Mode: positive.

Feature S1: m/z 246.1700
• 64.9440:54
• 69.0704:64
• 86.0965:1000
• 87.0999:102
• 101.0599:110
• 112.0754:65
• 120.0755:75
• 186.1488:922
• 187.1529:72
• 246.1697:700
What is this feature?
The ion is C12H24NO4+. Likely class: Carboxylic acids and derivatives. RT = 1.6 min.
Peak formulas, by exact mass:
246.1697 C12H24NO4+ (precursor)
186.1488 C10H20NO2+
112.0754 C6H10NO+
101.0599 C5H9O2+
86.0965 C5H12N+
69.0704 C5H9+

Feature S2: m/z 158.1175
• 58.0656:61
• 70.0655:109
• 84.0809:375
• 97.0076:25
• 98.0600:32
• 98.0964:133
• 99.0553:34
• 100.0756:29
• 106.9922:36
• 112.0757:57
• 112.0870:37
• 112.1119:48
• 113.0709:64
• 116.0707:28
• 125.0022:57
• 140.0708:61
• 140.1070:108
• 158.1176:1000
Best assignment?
The ion is C8H16NO2+. RT = 0.4 min.
Peak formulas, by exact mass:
158.1176 C8H16NO2+ (precursor)
140.1070 C8H14NO+
116.0707 C5H10NO2+
112.1119 C7H14N+
112.0757 C6H10NO+
100.0756 C5H10NO+
98.0964 C6H12N+
98.0600 C5H8NO+
84.0809 C5H10N+
70.0655 C4H8N+
58.0656 C3H8N+

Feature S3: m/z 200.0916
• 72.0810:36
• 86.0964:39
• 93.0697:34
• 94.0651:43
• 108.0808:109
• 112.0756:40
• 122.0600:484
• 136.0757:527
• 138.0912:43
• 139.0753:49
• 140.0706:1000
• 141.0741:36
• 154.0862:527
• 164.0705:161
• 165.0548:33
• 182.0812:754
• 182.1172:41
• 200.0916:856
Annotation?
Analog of Hydroxyphenyllactic acid (O=C(O)C(O)Cc1ccc(O)cc1); mass difference +17.0265, +H3N. Ion formula C9H14NO4+. The link is tentative. RT = 0.5 min.
Peak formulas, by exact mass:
200.0916 C9H14NO4+ (precursor)
182.0812 C9H12NO3+
165.0548 C9H9O3+
164.0705 C9H10NO2+
154.0862 C8H12NO2+
140.0706 C7H10NO2+
136.0757 C8H10NO+
122.0600 C7H8NO+
112.0756 C6H10NO+
108.0808 C7H10N+
93.0697 C7H9+

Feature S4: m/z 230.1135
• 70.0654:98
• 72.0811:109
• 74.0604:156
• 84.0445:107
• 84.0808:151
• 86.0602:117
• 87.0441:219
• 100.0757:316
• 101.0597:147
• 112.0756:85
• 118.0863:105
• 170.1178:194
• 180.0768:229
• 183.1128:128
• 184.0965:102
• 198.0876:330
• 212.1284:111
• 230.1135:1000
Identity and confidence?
The ion is C9H16N3O4+. RT = 0.4 min.
Peak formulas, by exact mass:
230.1135 C9H16N3O4+ (precursor)
198.0876 C8H12N3O3+
180.0768 C8H10N3O2+
118.0863 C5H12NO2+
112.0756 C6H10NO+
101.0597 C5H9O2+
100.0757 C5H10NO+
87.0441 C4H7O2+
86.0602 C4H8NO+
84.0808 C5H10N+
84.0445 C4H6NO+
74.0604 C3H8NO+
72.0811 C4H10N+
70.0654 C4H8N+

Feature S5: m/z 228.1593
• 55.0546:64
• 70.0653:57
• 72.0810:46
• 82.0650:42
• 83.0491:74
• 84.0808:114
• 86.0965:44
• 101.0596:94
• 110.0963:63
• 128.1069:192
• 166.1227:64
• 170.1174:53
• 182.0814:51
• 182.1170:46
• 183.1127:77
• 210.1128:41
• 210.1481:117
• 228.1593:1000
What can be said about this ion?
The ion is C12H22NO3+. RT = 0.4 min.
Peak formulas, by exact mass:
228.1593 C12H22NO3+ (precursor)
210.1481 C12H20NO2+
182.1170 C10H16NO2+
170.1174 C9H16NO2+
166.1227 C10H16NO+
128.1069 C7H14NO+
110.0963 C7H12N+
101.0596 C5H9O2+
86.0965 C5H12N+
84.0808 C5H10N+
83.0491 C5H7O+
82.0650 C5H8N+
72.0810 C4H10N+
70.0653 C4H8N+
55.0546 C4H7+

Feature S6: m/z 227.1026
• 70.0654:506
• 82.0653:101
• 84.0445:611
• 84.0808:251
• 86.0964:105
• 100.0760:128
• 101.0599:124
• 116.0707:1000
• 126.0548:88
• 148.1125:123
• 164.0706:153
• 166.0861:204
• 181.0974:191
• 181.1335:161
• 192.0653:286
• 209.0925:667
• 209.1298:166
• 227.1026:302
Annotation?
C10H14N2O4, [M+H]+: PyroGlu-Pro or an isomer (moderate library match). O=C1CCC(C(=O)N2CCCC2C(=O)O)N1. (Organic acids and derivatives > Carboxylic acids and derivatives). RT = 0.5 min.
Peak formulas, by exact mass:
227.1026 C10H15N2O4+ (precursor)
209.0925 C10H13N2O3+
181.0974 C9H13N2O2+
116.0707 C5H10NO2+
86.0964 C5H12N+
84.0808 C5H10N+
84.0445 C4H6NO+
70.0654 C4H8N+

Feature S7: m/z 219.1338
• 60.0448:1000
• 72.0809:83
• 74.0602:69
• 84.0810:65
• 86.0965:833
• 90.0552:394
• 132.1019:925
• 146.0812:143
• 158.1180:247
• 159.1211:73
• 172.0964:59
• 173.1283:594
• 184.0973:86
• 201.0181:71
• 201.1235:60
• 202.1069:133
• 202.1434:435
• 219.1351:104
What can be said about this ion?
[M+H]+ of C9H18N2O4. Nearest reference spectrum Serylleucine, CC(C)CC(NC(=O)C(N)CO)C(=O)O; the fit is partial, so an isomer is as likely. The isomer Ser-Ile (CCC(C)C(NC(=O)C(N)CO)C(=O)O) fits about as well. Belongs to Organic acids and derivatives / Carboxylic acids and derivatives. RT = 0.5 min.
Peak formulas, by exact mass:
219.1351 C9H19N2O4+ (precursor)
202.1069 C9H16NO4+
201.1235 C9H17N2O3+
184.0973 C9H14NO3+
173.1283 C8H17N2O2+
172.0964 C8H14NO3+
132.1019 C6H14NO2+
90.0552 C3H8NO2+
86.0965 C5H12N+
72.0809 C4H10N+
60.0448 C2H6NO+

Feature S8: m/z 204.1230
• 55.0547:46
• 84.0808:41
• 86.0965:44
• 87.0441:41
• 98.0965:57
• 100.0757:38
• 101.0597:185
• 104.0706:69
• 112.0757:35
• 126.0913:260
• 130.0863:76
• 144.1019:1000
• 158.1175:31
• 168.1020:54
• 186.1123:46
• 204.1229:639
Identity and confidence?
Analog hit: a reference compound | CCC(NCCCC(=O)O)C(=O)O | [M+H]+ | delta +14.0157 | +CH2. That gives C9H17NO4 ([M+H]+). The link is tentative. RT = 0.4 min.
Peak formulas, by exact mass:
204.1229 C9H18NO4+ (precursor)
186.1123 C9H16NO3+
168.1020 C9H14NO2+
158.1175 C8H16NO2+
144.1019 C7H14NO2+
126.0913 C7H12NO+
104.0706 C4H10NO2+
101.0597 C5H9O2+
87.0441 C4H7O2+

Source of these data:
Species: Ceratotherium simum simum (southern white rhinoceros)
MS platform: Q Exactive
Preparation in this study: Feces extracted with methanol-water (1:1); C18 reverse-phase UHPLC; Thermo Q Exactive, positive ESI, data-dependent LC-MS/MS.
This injection: health: healthy; material: feces; extract: methanol-water (1:1); method: C18 reverse phase, positive ESI, Q Exactive; sex: female
Title: SD Zoo - Rhino fecal samples 2019
